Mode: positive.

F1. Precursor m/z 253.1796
mz = 95.085 | y = 20 | ann = C7H11+
mz = 109.099 | y = 26
mz = 133.101 | y = 16 | ann = C10H13+
mz = 151.111 | y = 15 | ann = C10H15O+
mz = 175.148 | y = 20 | ann = C13H19+
mz = 191.143 | y = 14 | ann = C13H19O+
mz = 223.168 | y = 16 | ann = C14H23O2+
mz = 229.128 | y = 17
mz = 235.170 | y = 100 | ann = C15H23O2+
mz = 236.166 | y = 22
Interpretation: Ion formula C15H25O3+; adduct and structure open. Confidence 1.00. Retention time: 2.4 min.

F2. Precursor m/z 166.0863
mz = 84.959 | y = 13
mz = 103.056 | y = 4
mz = 107.051 | y = 8
mz = 120.081 | y = 100 | ann = C8H10N+
mz = 124.086 | y = 7
mz = 160.993 | y = 4
mz = 162.009 | y = 4
mz = 166.087 | y = 31 | ann = C9H12NO2+ precursor
Interpretation: Ion formula C9H12NO2+; adduct and structure open. Confidence 1.00. Retention time: 0.5 min.
Candidates, with the chance of each: Cinnamic acid, O=C(O)C=Cc1ccccc1 as [M+NH4]+ 0.30 | Phenylalanine, NC(Cc1ccccc1)C(=O)O as [M+H]+ 0.12 | other 0.58

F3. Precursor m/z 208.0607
mz = 162.055 | y = 100 | ann = C9H8NO2+
mz = 163.059 | y = 9
mz = 190.050 | y = 28 | ann = C10H8NO3+
mz = 208.060 | y = 25 | ann = C10H10NO4+ precursor
Interpretation: Ion C10H10NO4+, likely [M+H]+ of C10H9NO4; structure open. Confidence 0.98. Retention time: 1.5 min.
Candidates for C10H9NO4 [M+H]+, with the chance of each: 2-(6-hydroxy-2-oxo-1,3-dihydroindol-3-yl)acetic acid, O=C(O)CC1C(=O)Nc2cc(O)ccc21 0.08 | 2-(7-hydroxy-2-oxo-1,3-dihydroindol-3-yl)acetic acid, O=C(O)CC1C(=O)Nc2c(O)cccc21 0.07 | 2-(5-hydroxy-2-oxo-1,3-dihydroindol-3-yl)acetic acid, O=C(O)CC1C(=O)Nc2ccc(O)cc21 (in silico) 0.05 | other 0.80

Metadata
Sample origin: Homo sapiens
Instrument: impact
Material: feces
Extract: ethanol-water (9:1)
Clinical group: healthy
Method: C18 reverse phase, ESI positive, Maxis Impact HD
Time: day 18
Project: Malawi Legume Study
Tags: Stool, metabolomics
